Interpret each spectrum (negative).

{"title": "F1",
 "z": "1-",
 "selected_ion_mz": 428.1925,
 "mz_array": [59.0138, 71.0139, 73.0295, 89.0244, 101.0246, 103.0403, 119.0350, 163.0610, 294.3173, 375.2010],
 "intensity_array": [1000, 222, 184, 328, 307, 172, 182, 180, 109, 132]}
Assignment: Assigned ions: 101.0246 C4H5O3-, 89.0244 C3H5O3-, 71.0139 C3H3O2-, 59.0138 C2H3O2-. Ion formula C20H30NO9-; adduct and structure open. Collision energy 27.5.

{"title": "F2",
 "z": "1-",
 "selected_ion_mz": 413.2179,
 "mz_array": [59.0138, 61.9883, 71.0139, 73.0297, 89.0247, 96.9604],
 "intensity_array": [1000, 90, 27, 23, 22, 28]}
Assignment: Ion C21H33O8-, likely [M-H]- of C21H34O8; structure open. Collision energy 27.5.
Possible structures for C21H34O8 [M-H]- (probability): CC(=O)OC1C(OC(C)CCC2C(C)=CC(=O)CC2(C)C)OC(CO)C(O)C1O (in silico) (10%); none of these (90%)

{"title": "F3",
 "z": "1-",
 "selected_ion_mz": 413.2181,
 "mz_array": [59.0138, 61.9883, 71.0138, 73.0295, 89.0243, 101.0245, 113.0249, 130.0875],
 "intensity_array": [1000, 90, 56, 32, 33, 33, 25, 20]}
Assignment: Fragments: 71.0138 C3H3O2-, 59.0138 C2H3O2-. Ion C21H33O8-, likely [M-H]- of C21H34O8; structure open. Collision energy 27.5.
Possible structures for C21H34O8 [M-H]- (probability): CC(=O)OC1C(OC(C)CCC2C(C)=CC(=O)CC2(C)C)OC(CO)C(O)C1O (in silico) (10%); none of these (90%)

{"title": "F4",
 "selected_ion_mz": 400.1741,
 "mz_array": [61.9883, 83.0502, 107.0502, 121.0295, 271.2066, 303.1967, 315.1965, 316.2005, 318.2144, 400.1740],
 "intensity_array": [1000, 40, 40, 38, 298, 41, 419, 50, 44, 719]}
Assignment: No confident match or formula. Collision energy 27.5.

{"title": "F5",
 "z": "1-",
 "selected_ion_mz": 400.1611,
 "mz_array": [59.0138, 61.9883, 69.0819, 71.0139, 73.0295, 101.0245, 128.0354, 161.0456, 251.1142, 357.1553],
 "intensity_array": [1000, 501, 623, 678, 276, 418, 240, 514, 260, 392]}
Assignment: Fragment formulas: 71.0139 C3H3O2-, 59.0138 C2H3O2-. Ion formula C18H26NO9-; adduct and structure open. Collision energy 27.5.

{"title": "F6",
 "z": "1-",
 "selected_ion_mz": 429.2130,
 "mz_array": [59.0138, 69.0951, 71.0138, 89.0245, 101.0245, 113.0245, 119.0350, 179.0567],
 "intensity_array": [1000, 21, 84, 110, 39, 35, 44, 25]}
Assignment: Fragment formulas: 89.0245 C3H5O3-, 71.0138 C3H3O2-, 59.0138 C2H3O2-. Ion formula C21H33O9-; adduct and structure open. Collision energy 27.5.

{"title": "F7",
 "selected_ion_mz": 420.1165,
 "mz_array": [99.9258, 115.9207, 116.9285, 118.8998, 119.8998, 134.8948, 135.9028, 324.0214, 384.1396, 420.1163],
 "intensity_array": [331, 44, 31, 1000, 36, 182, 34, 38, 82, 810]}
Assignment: No annotation. Collision energy 27.5.

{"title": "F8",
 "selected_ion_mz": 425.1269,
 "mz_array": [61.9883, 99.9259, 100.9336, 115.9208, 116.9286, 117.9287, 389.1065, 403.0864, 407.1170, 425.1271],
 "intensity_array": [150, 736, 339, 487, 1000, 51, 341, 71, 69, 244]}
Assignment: No confident match or formula. Collision energy 27.5.

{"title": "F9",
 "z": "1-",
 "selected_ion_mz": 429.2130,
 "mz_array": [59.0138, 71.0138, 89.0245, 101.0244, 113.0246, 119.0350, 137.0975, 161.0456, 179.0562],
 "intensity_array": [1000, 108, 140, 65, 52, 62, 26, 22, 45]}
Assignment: Assigned ions: 101.0244 C4H5O3-, 89.0245 C3H5O3-, 71.0138 C3H3O2-, 59.0138 C2H3O2-. Ion C21H33O9-, likely [M-H]- of C21H34O9; structure open. Collision energy 27.5.

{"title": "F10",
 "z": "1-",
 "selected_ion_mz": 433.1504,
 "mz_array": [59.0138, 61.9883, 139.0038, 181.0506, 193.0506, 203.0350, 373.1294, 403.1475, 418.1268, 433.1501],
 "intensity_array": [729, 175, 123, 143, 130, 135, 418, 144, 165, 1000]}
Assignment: Ion formula C22H25O9-; adduct and structure open. Collision energy 27.5.

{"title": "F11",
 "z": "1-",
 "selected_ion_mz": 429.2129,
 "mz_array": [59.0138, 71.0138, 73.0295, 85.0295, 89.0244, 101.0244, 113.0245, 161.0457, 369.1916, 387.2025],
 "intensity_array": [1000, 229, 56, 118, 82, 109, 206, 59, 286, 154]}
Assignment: Peaks explained: 387.2025 C19H31O8-, 369.1916 C19H29O7-, 113.0245 C5H5O3-, 85.0295 C4H5O2-, 71.0138 C3H3O2-, 59.0138 C2H3O2-. Ion formula C21H33O9-; adduct and structure open. Collision energy 27.5.

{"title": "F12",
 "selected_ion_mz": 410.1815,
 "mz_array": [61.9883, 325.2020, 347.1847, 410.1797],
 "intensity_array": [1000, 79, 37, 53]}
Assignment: No annotation. Collision energy 27.5.

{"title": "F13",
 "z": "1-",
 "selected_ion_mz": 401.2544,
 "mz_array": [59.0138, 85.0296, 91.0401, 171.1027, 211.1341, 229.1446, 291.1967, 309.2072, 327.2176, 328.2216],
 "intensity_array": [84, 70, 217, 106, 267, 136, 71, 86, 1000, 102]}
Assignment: Main product ions: 327.2176 C18H31O5-, 211.1341 C12H19O3-. Ion formula C21H37O7-; adduct and structure open. Class: Fatty Acyls. Collision energy 27.5.

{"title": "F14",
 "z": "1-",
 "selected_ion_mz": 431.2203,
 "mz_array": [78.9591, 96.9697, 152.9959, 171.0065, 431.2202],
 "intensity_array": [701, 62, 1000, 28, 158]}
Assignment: Fragments: 152.9959 C3H6O5P-, 78.9591 O3P-. [M-H]- of LPA 18:3, C21H37O7P. Collision energy 27.5.

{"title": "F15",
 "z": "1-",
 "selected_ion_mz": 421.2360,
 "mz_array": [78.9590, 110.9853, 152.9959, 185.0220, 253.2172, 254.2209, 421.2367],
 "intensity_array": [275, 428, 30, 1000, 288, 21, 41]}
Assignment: Main product ions: 185.0220 C4H10O6P-, 110.9853 CH4O4P-. Ion C20H38O7P-, likely [M-H]- of C20H39O7P; structure open. Class: Glycerophospholipids. Collision energy 27.5.
Possible structures for C20H39O7P [M-H]- (probability): CCCCCCC=CCCCCCCCC(=O)OCC(O)COP(=O)(O)OC (in silico) (17%); none of these (83%)

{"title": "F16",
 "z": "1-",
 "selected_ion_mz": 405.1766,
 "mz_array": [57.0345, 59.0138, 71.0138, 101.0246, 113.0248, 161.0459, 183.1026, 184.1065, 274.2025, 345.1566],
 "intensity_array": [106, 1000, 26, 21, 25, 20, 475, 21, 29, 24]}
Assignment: Ion formula C18H29O10-; adduct and structure open. Collision energy 27.5.

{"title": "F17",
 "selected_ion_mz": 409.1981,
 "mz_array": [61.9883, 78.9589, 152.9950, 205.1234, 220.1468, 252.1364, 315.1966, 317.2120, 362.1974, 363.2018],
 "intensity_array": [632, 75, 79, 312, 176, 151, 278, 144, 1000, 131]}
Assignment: No confident match or formula. Collision energy 27.5.

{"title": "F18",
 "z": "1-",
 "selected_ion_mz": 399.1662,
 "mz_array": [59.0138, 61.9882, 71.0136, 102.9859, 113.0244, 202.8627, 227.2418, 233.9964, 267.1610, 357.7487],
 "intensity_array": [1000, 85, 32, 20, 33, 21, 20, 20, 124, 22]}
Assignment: Fragments: 267.1610 C15H23O4-, 59.0138 C2H3O2-. Ion formula C19H27O9-; adduct and structure open. Collision energy 27.5.

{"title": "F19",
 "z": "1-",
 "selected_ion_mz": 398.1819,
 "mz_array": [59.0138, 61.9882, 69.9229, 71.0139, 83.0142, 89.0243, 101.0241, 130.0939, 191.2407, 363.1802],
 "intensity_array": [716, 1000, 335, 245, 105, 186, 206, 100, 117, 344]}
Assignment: Fragment formulas: 101.0241 C4H5O3-, 71.0139 C3H3O2-, 59.0138 C2H3O2-. Ion formula C19H28NO8-; adduct and structure open. Collision energy 27.5.

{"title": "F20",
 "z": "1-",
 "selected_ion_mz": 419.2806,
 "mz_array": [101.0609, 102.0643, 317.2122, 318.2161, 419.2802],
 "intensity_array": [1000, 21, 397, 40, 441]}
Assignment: Main product ions: 317.2122 C20H29O3-, 101.0609 C5H9O2-. Ion formula C25H39O5-; adduct and structure open. Collision energy 27.5.

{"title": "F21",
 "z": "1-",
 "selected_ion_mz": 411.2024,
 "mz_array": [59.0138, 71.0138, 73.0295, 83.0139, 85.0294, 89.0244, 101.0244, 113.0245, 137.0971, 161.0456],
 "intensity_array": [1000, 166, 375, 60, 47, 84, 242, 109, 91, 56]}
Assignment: Main product ions: 101.0244 C4H5O3-, 73.0295 C3H5O2-, 59.0138 C2H3O2-. Ion C21H31O8-, likely [M-H]- of C21H32O8; structure open. Collision energy 27.5.
Possible structures for C21H32O8 [M-H]- (probability): CC(=O)OCC1OC(OC(C)C=CC2C(C)=CC(=O)CC2(C)C)C(O)C(O)C1O (29%); CC(=O)OC1C(OC(C)C=CC2C(C)=CC(=O)CC2(C)C)OC(CO)C(O)C1O (in silico) (3%); none of these (68%)

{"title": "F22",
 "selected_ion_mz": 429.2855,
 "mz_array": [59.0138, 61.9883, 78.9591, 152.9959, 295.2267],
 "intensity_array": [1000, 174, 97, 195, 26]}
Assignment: No annotation. Collision energy 27.5.

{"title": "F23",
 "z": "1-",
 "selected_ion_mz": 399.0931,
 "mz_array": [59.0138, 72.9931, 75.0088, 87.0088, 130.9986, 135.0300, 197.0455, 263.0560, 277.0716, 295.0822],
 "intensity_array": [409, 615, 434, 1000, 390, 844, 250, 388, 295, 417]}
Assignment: Fragment formulas: 135.0300 C4H7O5-, 87.0088 C3H3O3-, 75.0088 C2H3O3-, 72.9931 C2HO3-. Ion C17H19O11-, likely [M-H]- of C17H20O11; structure open. Collision energy 27.5.

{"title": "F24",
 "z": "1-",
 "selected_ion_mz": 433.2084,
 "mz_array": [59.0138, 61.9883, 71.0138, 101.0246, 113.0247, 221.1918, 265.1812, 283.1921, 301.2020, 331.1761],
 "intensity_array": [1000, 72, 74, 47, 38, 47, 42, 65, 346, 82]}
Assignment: Ion formula C20H33O10-; adduct and structure open. Collision energy 27.5.

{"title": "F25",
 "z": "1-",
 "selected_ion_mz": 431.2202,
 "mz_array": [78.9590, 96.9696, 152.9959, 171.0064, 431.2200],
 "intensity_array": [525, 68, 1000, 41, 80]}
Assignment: [M-H]- of LPA 18:3, C21H37O7P. Collision energy 27.5.

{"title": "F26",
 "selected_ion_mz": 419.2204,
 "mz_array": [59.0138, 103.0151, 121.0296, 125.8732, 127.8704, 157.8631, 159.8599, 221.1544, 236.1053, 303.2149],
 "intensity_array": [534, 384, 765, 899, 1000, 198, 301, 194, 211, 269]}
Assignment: Unknown. Collision energy 27.5.

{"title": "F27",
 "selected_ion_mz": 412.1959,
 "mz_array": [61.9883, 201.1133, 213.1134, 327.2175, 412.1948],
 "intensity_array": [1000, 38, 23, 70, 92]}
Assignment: No confident match or formula. Collision energy 27.5.

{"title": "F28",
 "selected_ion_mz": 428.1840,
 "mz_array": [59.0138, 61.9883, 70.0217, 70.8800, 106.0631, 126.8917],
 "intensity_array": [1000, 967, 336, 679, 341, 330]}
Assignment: Unknown. Collision energy 27.5.

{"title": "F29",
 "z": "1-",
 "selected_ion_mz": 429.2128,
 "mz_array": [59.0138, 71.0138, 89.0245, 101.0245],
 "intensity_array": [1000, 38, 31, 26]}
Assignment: Ion formula C21H33O9-; adduct and structure open. Collision energy 27.5.

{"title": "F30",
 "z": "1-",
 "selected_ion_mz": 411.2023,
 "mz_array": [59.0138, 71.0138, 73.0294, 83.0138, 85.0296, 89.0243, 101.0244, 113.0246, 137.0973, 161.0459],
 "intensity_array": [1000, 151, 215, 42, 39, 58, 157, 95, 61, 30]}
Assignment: Main product ions: 137.0973 C9H13O-, 113.0246 C5H5O3-, 101.0244 C4H5O3-, 73.0294 C3H5O2-, 71.0138 C3H3O2-, 59.0138 C2H3O2-. Ion C21H31O8-, likely [M-H]- of C21H32O8; structure open. Collision energy 27.5.
Possible structures for C21H32O8 [M-H]- (probability): CC(=O)OCC1OC(OC(C)C=CC2C(C)=CC(=O)CC2(C)C)C(O)C(O)C1O (29%); CC(=O)OC1C(OC(C)C=CC2C(C)=CC(=O)CC2(C)C)OC(CO)C(O)C1O (in silico) (3%); none of these (68%)

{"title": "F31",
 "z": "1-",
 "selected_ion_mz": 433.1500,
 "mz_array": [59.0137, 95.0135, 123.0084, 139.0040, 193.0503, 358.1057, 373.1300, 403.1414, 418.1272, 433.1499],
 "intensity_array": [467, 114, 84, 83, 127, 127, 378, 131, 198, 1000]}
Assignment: Fragment formulas: 403.1414 C21H23O8-, 373.1300 C20H21O7-, 193.0503 C10H9O4-, 59.0137 C2H3O2-. Ion formula C22H25O9-; adduct and structure open. Collision energy 27.5.

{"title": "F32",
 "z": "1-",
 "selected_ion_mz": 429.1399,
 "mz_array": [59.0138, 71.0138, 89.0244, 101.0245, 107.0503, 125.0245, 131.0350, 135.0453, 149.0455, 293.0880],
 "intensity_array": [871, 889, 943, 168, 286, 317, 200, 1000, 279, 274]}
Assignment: Fragments: 135.0453 C8H7O2-, 89.0244 C3H5O3-, 71.0138 C3H3O2-. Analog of Phenyl 6-O-[(2R,3R,4R)-3,4-dihydroxy-4-(hydroxymethyl)tetrahydro-2-furanyl]-beta-D-glucopyranoside (OCC1(O)COC(OCC2OC(Oc3ccccc3)C(O)C(O)C2O)C1O); mass difference +42.0106, +C2H2O. Formula C19H26O11, [M-H]-. Likely change: an acetyl group added. The link is tentative. Collision energy 27.5.

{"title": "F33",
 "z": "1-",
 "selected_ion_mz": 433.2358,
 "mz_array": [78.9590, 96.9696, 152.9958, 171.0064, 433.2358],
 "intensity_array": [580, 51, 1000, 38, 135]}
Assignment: Ion C21H38O7P-, likely [M-H]- of C21H39O7P; structure open. Class: Glycerophospholipids. Collision energy 27.5.

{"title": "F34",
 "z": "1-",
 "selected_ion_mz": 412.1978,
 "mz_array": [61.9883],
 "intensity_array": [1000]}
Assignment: Ion formula C20H30NO8-; adduct and structure open. Collision energy 27.5.

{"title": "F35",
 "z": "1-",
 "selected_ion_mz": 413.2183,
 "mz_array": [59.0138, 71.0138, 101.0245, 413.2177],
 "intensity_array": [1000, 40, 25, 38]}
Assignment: Fragment formulas: 71.0138 C3H3O2-, 59.0138 C2H3O2-. Ion formula C21H33O8-; adduct and structure open. Collision energy 27.5.

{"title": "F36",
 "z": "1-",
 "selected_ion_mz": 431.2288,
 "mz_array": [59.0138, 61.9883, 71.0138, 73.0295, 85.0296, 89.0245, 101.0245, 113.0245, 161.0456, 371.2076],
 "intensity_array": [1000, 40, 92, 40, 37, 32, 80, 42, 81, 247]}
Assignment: Peaks explained: 371.2076 C19H31O7-, 161.0456 C6H9O5-, 71.0138 C3H3O2-, 59.0138 C2H3O2-. Level 3: related to the [M+HCOO]- ion of 3,5,5-Trimethyl-4-[3-(beta-D-glucopyranosyloxy)butyl]-2-cyclohexene-1-one, CC1=CC(=O)CC(C)(C)C1CCC(C)OC1OC(CO)C(O)C(O)C1O, with +CH2 (+14.0157 Da). Formula C20H34O7, [M+HCOO]-. Probably one more CH2 (methylated form or homolog); the site is not known. Collision energy 27.5.

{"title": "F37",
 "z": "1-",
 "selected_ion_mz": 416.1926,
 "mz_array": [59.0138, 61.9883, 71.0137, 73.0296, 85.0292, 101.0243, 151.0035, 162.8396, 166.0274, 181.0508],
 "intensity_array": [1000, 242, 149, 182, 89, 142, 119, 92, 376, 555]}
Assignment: Fragments: 181.0508 C9H9O4-, 73.0296 C3H5O2-, 59.0138 C2H3O2-. Precursor ion composition C19H30NO9-; no structure assigned. Collision energy 27.5.

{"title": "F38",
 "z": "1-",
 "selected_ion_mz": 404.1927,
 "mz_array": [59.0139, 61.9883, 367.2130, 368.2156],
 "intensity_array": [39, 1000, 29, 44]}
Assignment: Level 4: C18H30NO9-. Collision energy 27.5.

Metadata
Source given for the study: Sagittaria trifolia
MS platform: Q Exactive
Project: Reference metabolome of Sagittaria trifolia, several tissues, redundant spectra removed
